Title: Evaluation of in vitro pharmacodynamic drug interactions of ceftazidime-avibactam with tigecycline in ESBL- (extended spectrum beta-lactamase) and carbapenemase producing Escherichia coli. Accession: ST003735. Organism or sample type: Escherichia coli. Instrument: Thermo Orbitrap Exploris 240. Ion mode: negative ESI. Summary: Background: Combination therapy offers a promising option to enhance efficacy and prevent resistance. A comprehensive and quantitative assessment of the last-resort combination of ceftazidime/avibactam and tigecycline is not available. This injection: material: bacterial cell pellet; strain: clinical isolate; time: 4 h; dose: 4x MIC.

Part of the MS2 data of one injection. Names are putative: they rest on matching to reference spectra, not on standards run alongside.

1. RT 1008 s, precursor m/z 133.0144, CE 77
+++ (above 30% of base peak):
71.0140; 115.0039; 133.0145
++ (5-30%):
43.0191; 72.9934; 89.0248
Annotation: [M-H]-, C4H6O5, O=C(O)CC(O)C(=O)O, Malic acid [level 2]. Compound class: Organic acids and derivatives / Hydroxy acids and derivatives.

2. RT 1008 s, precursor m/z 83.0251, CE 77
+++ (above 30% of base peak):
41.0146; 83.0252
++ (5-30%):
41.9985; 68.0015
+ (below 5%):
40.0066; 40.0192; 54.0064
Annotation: Likely formula C3H4N2O ([M-H]-, ion C3H3N2O-). Confidence 0.98.
Chance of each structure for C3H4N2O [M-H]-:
N-cyanoacetamide, CC(=O)NC#N (31%)
none of these (69%)

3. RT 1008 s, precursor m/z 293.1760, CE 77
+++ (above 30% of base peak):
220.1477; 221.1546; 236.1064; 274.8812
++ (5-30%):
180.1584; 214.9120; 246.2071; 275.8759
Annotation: Unassigned.

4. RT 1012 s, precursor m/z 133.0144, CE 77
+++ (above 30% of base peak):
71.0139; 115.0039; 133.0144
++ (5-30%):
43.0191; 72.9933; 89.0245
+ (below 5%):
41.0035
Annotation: [M-H]-, C4H6O5, O=C(O)CC(O)C(=O)O, Malic acid [level 2]. Compound class: Organic acids and derivatives / Hydroxy acids and derivatives.

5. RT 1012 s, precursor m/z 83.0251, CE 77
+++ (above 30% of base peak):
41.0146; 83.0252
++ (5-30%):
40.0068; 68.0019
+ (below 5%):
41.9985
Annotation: Likely formula C3H4N2O ([M-H]-, ion C3H3N2O-). Confidence 0.99.
Chance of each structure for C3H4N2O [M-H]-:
N-cyanoacetamide, CC(=O)NC#N (43%)
none of these (57%)

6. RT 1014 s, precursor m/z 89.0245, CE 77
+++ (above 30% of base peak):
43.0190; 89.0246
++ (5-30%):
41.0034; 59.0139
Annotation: Ion formula C3H5O3-; adduct and structure open. Confidence 1.00.

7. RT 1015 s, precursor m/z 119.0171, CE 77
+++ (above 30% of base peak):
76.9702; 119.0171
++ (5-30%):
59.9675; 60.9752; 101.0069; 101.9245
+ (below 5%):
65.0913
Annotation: Best ion formula, uncertain: C4H7O2S-. Likely class: Sulfonyls. Confidence 0.51.

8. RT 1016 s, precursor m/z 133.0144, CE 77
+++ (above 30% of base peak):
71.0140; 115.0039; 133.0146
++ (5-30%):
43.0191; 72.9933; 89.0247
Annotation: Level 2: Malic acid | C4H6O5 | [M-H]- | O=C(O)CC(O)C(=O)O. Belongs to Hydroxy acids and derivatives.

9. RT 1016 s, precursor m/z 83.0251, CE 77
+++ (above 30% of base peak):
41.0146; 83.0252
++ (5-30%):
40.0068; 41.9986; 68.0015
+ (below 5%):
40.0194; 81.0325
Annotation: Likely formula C3H4N2O ([M-H]-, ion C3H3N2O-). Confidence 0.98.
Chance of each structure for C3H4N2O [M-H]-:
N-cyanoacetamide, CC(=O)NC#N (31%)
none of these (69%)

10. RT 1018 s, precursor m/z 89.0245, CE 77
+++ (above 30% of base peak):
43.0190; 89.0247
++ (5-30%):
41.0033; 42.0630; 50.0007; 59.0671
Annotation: Ion formula C3H5O3-; adduct and structure open. Confidence 1.00.

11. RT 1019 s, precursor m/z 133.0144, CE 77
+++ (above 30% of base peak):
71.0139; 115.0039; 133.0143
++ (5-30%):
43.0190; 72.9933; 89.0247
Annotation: [M-H]-, C4H6O5, O=C(O)CC(O)C(=O)O, Malic acid [level 2]. Class: Hydroxy acids and derivatives.

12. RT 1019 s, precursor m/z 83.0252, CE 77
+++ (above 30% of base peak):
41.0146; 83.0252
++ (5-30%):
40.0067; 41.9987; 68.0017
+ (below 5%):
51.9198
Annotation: Likely formula C3H4N2O ([M-H]-, ion C3H3N2O-). Confidence 0.98.
Chance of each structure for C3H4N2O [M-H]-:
N-cyanoacetamide, CC(=O)NC#N (43%)
none of these (57%)

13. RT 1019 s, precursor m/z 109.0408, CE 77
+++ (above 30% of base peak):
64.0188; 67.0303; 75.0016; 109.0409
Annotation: Likely formula C5H6N2O ([M-H]-, ion C5H5N2O-). Confidence 0.98.
Chance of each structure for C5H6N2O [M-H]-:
1-Acetylimidazole, CC(=O)n1ccnc1 (36%)
2-amino-3H-pyridin-4-one, NC1=NC=CC(=O)C1 (4%)
none of these (60%)

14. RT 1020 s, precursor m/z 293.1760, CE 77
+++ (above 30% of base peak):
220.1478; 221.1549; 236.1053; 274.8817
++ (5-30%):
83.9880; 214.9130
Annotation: No annotation.

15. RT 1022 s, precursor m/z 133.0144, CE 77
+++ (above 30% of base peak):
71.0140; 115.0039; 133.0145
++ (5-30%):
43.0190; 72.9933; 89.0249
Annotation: Neutral formula C4H6O5 ([M-H]-); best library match Malic acid, SMILES O=C(O)CC(O)C(=O)O. Class: Hydroxy acids and derivatives.

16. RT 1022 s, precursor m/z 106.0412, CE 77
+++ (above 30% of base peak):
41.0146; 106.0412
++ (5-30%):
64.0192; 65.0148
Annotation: Likely formula C5H5N3 ([M-H]-, ion C5H4N3-). Confidence 0.90.
Chance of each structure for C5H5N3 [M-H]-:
5-ethynyl-1H-imidazol-2-amine, C#Cc1cnc(N)[nH]1 (10%)
CC(CC#N)=NC#N (in silico) (4%)
none of these (86%)

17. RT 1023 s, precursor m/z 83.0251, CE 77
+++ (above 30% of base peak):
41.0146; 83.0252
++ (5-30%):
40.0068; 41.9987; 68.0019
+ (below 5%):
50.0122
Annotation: Likely formula C3H4N2O ([M-H]-, ion C3H3N2O-). Confidence 0.97.
Chance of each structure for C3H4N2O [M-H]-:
N-cyanoacetamide, CC(=O)NC#N (43%)
none of these (57%)

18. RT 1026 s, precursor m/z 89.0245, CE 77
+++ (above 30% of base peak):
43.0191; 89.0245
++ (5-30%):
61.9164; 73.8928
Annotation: Ion formula C3H5O3-; adduct and structure open. Confidence 1.00.

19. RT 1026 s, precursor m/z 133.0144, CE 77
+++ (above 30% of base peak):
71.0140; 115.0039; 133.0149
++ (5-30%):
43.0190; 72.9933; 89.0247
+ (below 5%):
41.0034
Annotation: [M-H]-, C4H6O5, O=C(O)CC(O)C(=O)O, Malic acid [level 2]. (Organic acids and derivatives > Hydroxy acids and derivatives)

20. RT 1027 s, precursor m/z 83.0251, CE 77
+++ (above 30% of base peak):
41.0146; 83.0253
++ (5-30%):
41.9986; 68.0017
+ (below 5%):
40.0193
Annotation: Likely formula C3H4N2O ([M-H]-, ion C3H3N2O-). Confidence 0.98.
Chance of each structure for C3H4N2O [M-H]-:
N-cyanoacetamide, CC(=O)NC#N (31%)
none of these (69%)

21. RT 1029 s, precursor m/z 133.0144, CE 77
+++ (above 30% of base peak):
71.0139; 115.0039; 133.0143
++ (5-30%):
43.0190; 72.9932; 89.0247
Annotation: C4H6O5, seen as [M-H]-. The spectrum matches Malic acid, O=C(O)CC(O)C(=O)O (MSI level 2). Class: Organic acids and derivatives > Hydroxy acids and derivatives.

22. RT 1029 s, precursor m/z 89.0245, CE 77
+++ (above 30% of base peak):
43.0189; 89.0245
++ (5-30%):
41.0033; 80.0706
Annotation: Ion formula C3H5O3-; adduct and structure open. Confidence 1.00.

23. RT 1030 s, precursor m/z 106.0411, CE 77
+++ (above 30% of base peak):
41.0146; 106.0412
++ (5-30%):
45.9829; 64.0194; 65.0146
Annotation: Likely formula C5H5N3 ([M-H]-, ion C5H4N3-). Confidence 0.90.
Chance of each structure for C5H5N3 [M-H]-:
5-ethynyl-1H-imidazol-2-amine, C#Cc1cnc(N)[nH]1 (10%)
CC(CC#N)=NC#N (in silico) (4%)
none of these (86%)

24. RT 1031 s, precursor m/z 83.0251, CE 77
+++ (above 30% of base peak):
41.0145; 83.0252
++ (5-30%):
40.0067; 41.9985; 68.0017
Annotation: Likely formula C3H4N2O ([M-H]-, ion C3H3N2O-). Confidence 0.98.
Chance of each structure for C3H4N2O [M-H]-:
N-cyanoacetamide, CC(=O)NC#N (43%)
none of these (57%)

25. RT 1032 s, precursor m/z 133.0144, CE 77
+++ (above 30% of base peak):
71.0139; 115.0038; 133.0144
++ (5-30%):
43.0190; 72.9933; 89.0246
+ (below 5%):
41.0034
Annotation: C4H6O5, seen as [M-H]-. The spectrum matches Malic acid, O=C(O)CC(O)C(=O)O (MSI level 2). Class: Organic acids and derivatives / Hydroxy acids and derivatives.

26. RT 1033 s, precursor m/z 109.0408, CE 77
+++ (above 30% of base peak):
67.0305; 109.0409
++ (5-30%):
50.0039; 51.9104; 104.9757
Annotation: Likely formula C5H6N2O ([M-H]-, ion C5H5N2O-). Confidence 0.98.
Chance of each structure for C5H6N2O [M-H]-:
1-Acetylimidazole, CC(=O)n1ccnc1 (32%)
1-imidazol-1-ylethenol, C=C(O)n1ccnc1 (4%)
N-[(Z)-2-cyanoethenyl]acetamide, CC(=O)NC=CC#N (3%)
none of these (61%)

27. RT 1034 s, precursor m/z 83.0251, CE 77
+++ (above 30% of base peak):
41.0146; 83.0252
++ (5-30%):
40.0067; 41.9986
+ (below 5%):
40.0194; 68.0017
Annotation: Likely formula C3H4N2O ([M-H]-, ion C3H3N2O-). Confidence 0.96.
Chance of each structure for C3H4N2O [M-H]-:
N-cyanoacetamide, CC(=O)NC#N (43%)
none of these (57%)

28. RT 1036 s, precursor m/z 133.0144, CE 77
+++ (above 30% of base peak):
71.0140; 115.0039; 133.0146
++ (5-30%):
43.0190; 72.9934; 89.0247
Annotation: C4H6O5, seen as [M-H]-. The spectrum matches Malic acid, O=C(O)CC(O)C(=O)O (MSI level 2). (Organic acids and derivatives / Hydroxy acids and derivatives)

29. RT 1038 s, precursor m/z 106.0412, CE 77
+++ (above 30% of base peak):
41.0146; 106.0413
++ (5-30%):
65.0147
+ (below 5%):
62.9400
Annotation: Likely formula C5H5N3 ([M-H]-, ion C5H4N3-). Confidence 0.90.
